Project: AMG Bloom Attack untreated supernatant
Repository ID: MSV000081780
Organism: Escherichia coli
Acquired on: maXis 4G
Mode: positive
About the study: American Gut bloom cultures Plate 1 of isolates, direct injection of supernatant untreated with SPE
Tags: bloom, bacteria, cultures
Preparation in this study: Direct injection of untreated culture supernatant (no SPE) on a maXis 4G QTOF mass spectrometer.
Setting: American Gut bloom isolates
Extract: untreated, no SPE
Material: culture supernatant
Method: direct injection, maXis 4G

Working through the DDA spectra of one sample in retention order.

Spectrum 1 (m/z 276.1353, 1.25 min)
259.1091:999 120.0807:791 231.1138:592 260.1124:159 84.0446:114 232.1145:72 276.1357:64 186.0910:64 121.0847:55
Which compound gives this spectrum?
The ion is C14H18N3O3+. Class: Carboxylic acids and derivatives. Confidence 1.00.
Peaks: 84.0446 C4H6NO+; 120.0807 C8H10N+; 186.0910 C12H12NO+; 231.1138 C13H15N2O2+; 259.1091 C14H15N2O3+; 276.1357 C14H18N3O3+ (precursor)

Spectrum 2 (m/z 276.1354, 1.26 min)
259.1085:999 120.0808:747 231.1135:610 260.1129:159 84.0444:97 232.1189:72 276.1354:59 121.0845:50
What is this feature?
The ion is C14H18N3O3+. Class: Carboxylic acids and derivatives. Confidence 1.00.
Peaks: 84.0444 C4H6NO+; 120.0808 C8H10N+; 231.1135 C13H15N2O2+; 259.1085 C14H15N2O3+; 276.1354 C14H18N3O3+ (precursor)
Chance of each structure for C14H17N3O3 [M+H]+: 30% Cyclo(S-Phe-S-Gln), NC(=O)CCC1NC(=O)C(Cc2ccccc2)NC1=O; 70% not listed

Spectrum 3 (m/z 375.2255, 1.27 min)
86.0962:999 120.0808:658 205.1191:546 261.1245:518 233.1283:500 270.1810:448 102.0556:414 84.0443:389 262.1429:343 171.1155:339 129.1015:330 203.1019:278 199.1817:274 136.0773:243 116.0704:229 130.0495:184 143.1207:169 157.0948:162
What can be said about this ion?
Likely formula C16H30N4O6 ([M+H]+, ion C16H31N4O6+). Confidence 0.92.
Peaks: 84.0443 C4H6NO+; 86.0962 C5H12N+; 102.0556 C4H8NO2+; 116.0704 C5H10NO2+; 120.0808 C8H10N+; 129.1015 C6H13N2O+; 130.0495 C5H8NO3+; 199.1817 C11H23N2O+; 203.1019 C8H15N2O4+; 205.1191 C8H17N2O4+; 233.1283 C13H17N2O2+; 261.1245 C14H17N2O3+; 270.1810 C13H24N3O3+

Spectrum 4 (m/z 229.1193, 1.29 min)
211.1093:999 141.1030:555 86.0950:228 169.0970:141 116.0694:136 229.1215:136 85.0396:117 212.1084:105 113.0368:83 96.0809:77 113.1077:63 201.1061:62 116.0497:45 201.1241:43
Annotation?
The ion is C10H17N2O4+. Confidence 0.91.
Peaks: 85.0396 C3H5N2O+; 96.0809 C6H10N+; 113.1077 C6H13N2+; 116.0497 C8H6N+; 141.1030 C7H13N2O+; 169.0970 C8H13N2O2+; 201.1241 C9H17N2O3+; 211.1093 C10H15N2O3+

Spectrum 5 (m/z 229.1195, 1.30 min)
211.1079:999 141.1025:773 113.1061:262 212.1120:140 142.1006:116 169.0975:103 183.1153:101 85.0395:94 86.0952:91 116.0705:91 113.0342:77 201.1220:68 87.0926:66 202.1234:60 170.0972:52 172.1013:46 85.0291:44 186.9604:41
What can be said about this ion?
Likely formula C10H16N2O4 ([M+H]+, ion C10H17N2O4+). Class: Carboxylic acids and derivatives. Confidence 0.94.
Peaks: 85.0291 C4H5O2+; 85.0395 C3H5N2O+; 87.0926 C4H11N2+; 113.0342 C4H5N2O2+; 116.0705 C5H10NO2+; 141.1025 C7H13N2O+; 169.0975 C8H13N2O2+; 211.1079 C10H15N2O3+
Chance of each structure for C10H16N2O4 [M+H]+: 20% CC(C)CC1NC(=O)C(CC(=O)O)NC1=O; 4% 2-(5-butan-2-yl-3,6-dioxopiperazin-2-yl)acetic acid, CCC(C)C1NC(=O)C(CC(=O)O)NC1=O (in silico); 76% not listed

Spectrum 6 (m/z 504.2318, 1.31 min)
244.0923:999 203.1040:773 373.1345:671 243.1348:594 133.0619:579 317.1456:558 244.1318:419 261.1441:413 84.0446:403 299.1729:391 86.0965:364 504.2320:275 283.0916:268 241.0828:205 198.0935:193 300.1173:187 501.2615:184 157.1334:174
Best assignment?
Likely formula C20H33N5O10 ([M+H]+, ion C20H34N5O10+). Confidence 0.97.
Peaks: 84.0446 C4H6NO+; 86.0965 C5H12N+; 133.0619 C4H9N2O3+; 157.1334 C8H17N2O+; 203.1040 C8H15N2O4+; 241.0828 C10H13N2O5+; 243.1348 C11H19N2O4+; 244.0923 C9H14N3O5+; 261.1441 C11H21N2O5+; 299.1729 C13H23N4O4+; 373.1345 C14H21N4O8+; 504.2320 C20H34N5O10+ (precursor)

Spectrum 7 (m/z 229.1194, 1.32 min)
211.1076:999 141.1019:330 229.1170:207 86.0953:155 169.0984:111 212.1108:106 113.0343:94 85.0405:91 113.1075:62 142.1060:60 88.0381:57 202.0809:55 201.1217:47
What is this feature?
Likely formula C10H16N2O4 ([M+H]+, ion C10H17N2O4+). Confidence 0.95.
Peaks: 85.0405 C3H5N2O+; 113.0343 C4H5N2O2+; 113.1075 C6H13N2+; 141.1019 C7H13N2O+; 169.0984 C8H13N2O2+; 211.1076 C10H15N2O3+; 229.1170 C10H17N2O4+ (precursor)
Chance of each structure for C10H16N2O4 [M+H]+: 20% CC(C)CC1NC(=O)C(CC(=O)O)NC1=O; 4% 2-(5-butan-2-yl-3,6-dioxopiperazin-2-yl)acetic acid, CCC(C)C1NC(=O)C(CC(=O)O)NC1=O (in silico); 76% not listed

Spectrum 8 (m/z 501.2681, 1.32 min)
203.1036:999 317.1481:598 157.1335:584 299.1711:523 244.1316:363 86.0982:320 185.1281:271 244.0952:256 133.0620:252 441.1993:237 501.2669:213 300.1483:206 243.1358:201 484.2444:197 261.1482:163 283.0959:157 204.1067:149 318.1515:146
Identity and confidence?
Likely formula C21H36N6O8 ([M+H]+, ion C21H37N6O8+). Confidence 0.94.
Peaks: 133.0620 C4H9N2O3+; 157.1335 C8H17N2O+; 185.1281 C9H17N2O2+; 261.1482 C16H21O3+; 441.1993 C19H29N4O8+; 501.2669 C21H37N6O8+ (precursor)

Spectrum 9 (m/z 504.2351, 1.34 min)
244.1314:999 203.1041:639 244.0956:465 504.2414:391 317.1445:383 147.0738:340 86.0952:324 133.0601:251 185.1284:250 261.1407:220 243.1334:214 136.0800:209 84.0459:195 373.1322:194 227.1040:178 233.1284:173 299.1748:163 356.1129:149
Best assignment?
Likely formula C20H33N5O10 ([M+H]+, ion C20H34N5O10+). Confidence 0.93.
Peaks: 133.0601 C4H9N2O3+; 185.1284 C9H17N2O2+; 203.1041 C8H15N2O4+; 227.1040 C10H15N2O4+; 233.1284 C13H17N2O2+; 243.1334 C11H19N2O4+; 261.1407 C18H17N2+; 299.1748 C18H23N2O2+

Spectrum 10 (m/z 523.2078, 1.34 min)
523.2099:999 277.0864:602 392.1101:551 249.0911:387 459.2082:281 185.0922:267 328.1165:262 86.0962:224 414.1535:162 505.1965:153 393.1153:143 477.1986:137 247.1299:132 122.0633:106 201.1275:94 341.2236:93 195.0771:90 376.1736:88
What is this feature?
Likely formula C20H34N4O10S ([M+H]+, ion C20H35N4O10S+). Class: Polypeptides. Confidence 0.92.
Peaks: 86.0962 C5H12N+; 122.0633 C4H12NOS+; 185.0922 C8H13N2O3+; 195.0771 C9H11N2O3+; 201.1275 C14H17O+; 247.1299 C10H19N2O5+; 459.2082 C19H31N4O9+; 505.1965 C20H33N4O9S+; 523.2099 C20H35N4O10S+ (precursor)

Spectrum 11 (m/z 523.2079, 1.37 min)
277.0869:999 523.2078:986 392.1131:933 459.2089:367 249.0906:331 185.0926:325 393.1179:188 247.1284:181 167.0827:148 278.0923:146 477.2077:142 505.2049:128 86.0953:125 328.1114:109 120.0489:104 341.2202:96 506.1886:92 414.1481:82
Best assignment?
Likely formula C20H34N4O10S ([M+H]+, ion C20H35N4O10S+). Confidence 0.92.
Peaks: 120.0489 C4H10NOS+; 167.0827 C8H11N2O2+; 185.0926 C8H13N2O3+; 328.1114 C17H18N3O2S+; 392.1131 C14H22N3O8S+; 459.2089 C19H31N4O9+; 523.2078 C20H35N4O10S+ (precursor)

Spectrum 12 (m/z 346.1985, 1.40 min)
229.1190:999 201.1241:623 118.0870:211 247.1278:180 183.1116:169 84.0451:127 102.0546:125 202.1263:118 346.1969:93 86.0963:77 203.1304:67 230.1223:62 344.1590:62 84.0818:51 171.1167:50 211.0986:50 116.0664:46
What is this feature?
Likely formula C15H27N3O6 ([M+H]+, ion C15H28N3O6+). Confidence 0.95.
Peaks: 84.0451 C4H6NO+; 84.0818 C5H10N+; 86.0963 C5H12N+; 102.0546 C4H8NO2+; 118.0870 C5H12NO2+; 171.1167 C13H15+; 201.1241 C9H17N2O3+; 229.1190 C10H17N2O4+; 247.1278 C10H19N2O5+; 346.1969 C15H28N3O6+ (precursor)
Chance of each structure for C15H27N3O6 [M+H]+: 45% Glu-Val-Val, CC(C)C(NC(=O)C(NC(=O)C(N)CCC(=O)O)C(C)C)C(=O)O; 4% Val-Glu-Val, CC(C)C(N)C(=O)NC(CCC(=O)O)C(=O)NC(C(=O)O)C(C)C; 3% Leu-Asp-Val, CC(C)CC(N)C(=O)NC(CC(=O)O)C(=O)NC(C(=O)O)C(C)C; 48% not listed

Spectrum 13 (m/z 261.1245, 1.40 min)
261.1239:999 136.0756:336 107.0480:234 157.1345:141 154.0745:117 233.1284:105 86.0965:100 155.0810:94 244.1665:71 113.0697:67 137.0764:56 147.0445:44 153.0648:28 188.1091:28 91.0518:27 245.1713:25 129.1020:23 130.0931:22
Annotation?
The ion is C14H17N2O3+. May be an in-source fragment. Confidence 1.00.
Peaks: 86.0965 C5H12N+; 129.1020 C6H13N2O+; 136.0756 C8H10NO+; 147.0445 C9H7O2+; 154.0745 C7H10N2O2+•; 155.0810 C7H11N2O2+; 233.1284 C13H17N2O2+; 261.1239 C14H17N2O3+ (precursor)

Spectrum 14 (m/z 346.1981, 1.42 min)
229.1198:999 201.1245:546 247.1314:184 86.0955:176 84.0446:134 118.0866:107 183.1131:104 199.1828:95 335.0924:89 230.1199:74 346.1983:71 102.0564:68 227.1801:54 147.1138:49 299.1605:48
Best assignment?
Likely formula C15H27N3O6 ([M+H]+, ion C15H28N3O6+). Confidence 0.96.
Peaks: 84.0446 C4H6NO+; 118.0866 C5H12NO2+; 147.1138 C6H15N2O2+; 183.1131 C9H15N2O2+; 201.1245 C9H17N2O3+; 229.1198 C10H17N2O4+; 247.1314 C13H17N3O2+•; 299.1605 C14H23N2O5+; 346.1983 C15H28N3O6+ (precursor)
Chance of each structure for C15H27N3O6 [M+H]+: 45% Glu-Val-Val, CC(C)C(NC(=O)C(NC(=O)C(N)CCC(=O)O)C(C)C)C(=O)O; 4% Val-Glu-Val, CC(C)C(N)C(=O)NC(CCC(=O)O)C(=O)NC(C(=O)O)C(C)C; 3% Leu-Asp-Val, CC(C)CC(N)C(=O)NC(CC(=O)O)C(=O)NC(C(=O)O)C(C)C; 48% not listed

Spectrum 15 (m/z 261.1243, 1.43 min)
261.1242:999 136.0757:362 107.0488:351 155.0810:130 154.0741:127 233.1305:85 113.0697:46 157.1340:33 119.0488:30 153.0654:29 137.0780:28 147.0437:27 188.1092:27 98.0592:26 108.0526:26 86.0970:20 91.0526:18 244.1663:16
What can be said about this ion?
[M+H]+ of C14H16N2O3. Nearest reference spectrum cyclo(tyrosyl-prolyl), O=C1C(Cc2ccc(O)cc2)N=C(O)C2CCCN12; the fit is partial, so an isomer is as likely. (Organic acids and derivatives / Carboxylic acids and derivatives).
Peaks: 98.0592 C5H8NO+; 107.0488 C7H7O+; 119.0488 C8H7O+; 136.0757 C8H10NO+; 147.0437 C9H7O2+; 153.0654 C7H9N2O2+; 154.0741 C7H10N2O2+•; 155.0810 C7H11N2O2+; 261.1242 C14H17N2O3+ (precursor)

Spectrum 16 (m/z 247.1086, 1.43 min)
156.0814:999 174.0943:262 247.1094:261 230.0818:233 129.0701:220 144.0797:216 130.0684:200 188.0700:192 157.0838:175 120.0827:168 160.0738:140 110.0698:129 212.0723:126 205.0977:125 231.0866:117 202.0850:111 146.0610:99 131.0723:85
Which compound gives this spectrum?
Likely formula C13H14N2O3 ([M+H]+, ion C13H15N2O3+). Confidence 0.94.
Peaks: 129.0701 C10H9+; 146.0610 C9H8NO+; 156.0814 C11H10N+; 188.0700 C11H10NO2+; 205.0977 C11H13N2O2+; 212.0723 C13H10NO2+; 230.0818 C13H12NO3+; 247.1094 C13H15N2O3+ (precursor)
Chance of each structure for C13H14N2O3 [M+H]+: 50% O=C(O)C1Cc2c([nH]c3ccccc23)C(CO)N1; 4% O=C(O)C1Cc2c([nH]c3ccccc23)CN1CO; 3% N-Acetyltryptophan, CC(=O)NC(Cc1c[nH]c2ccccc12)C(=O)O; 43% not listed

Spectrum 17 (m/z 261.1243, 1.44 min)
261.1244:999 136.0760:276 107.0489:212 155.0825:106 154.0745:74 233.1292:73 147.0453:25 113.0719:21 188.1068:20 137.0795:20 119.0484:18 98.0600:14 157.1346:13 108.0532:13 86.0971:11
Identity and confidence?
C14H16N2O3, [M+H]+: cyclo(tyrosyl-prolyl) or an isomer (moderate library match). O=C1C(Cc2ccc(O)cc2)N=C(O)C2CCCN12.
Peaks: 98.0600 C5H8NO+; 107.0489 C7H7O+; 113.0719 C5H9N2O+; 119.0484 C8H7O+; 136.0760 C8H10NO+; 147.0453 C9H7O2+; 154.0745 C7H10N2O2+•; 155.0825 C7H11N2O2+; 188.1068 C12H14NO+; 233.1292 C13H17N2O2+; 261.1244 C14H17N2O3+ (precursor)

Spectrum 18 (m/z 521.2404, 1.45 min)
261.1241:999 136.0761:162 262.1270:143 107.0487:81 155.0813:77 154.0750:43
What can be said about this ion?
The ion is C28H33N4O6+. Class: Carboxylic acids and derivatives. Confidence 1.00.
Peaks: 107.0487 C7H7O+; 136.0761 C8H10NO+; 155.0813 C7H11N2O2+; 261.1241 C14H17N2O3+

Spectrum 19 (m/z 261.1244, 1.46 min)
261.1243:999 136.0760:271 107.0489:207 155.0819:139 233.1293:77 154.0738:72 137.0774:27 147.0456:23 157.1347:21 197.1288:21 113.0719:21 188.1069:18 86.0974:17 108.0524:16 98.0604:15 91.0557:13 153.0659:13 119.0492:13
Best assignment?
Formula C14H16N2O3, ion [M+H]+. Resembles cyclo(tyrosyl-prolyl) (O=C1C(Cc2ccc(O)cc2)N=C(O)C2CCCN12) but not peak for peak; possibly an isomer.
Peaks: 98.0604 C5H8NO+; 107.0489 C7H7O+; 113.0719 C5H9N2O+; 119.0492 C8H7O+; 136.0760 C8H10NO+; 153.0659 C7H9N2O2+; 154.0738 C7H10N2O2+•; 155.0819 C7H11N2O2+; 188.1069 C12H14NO+; 233.1293 C13H17N2O2+; 261.1243 C14H17N2O3+ (precursor)

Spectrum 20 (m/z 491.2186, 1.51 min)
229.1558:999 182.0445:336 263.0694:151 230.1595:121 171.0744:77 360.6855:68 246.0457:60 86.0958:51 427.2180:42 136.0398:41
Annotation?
Likely formula C20H34N4O8S ([M+H]+, ion C20H35N4O8S+). Class: Polypeptides. Confidence 0.97.
Peaks: 86.0958 C5H12N+; 136.0398 C7H6NO2+; 182.0445 C8H8NO4+; 229.1558 C11H21N2O3+; 427.2180 C19H31N4O7+
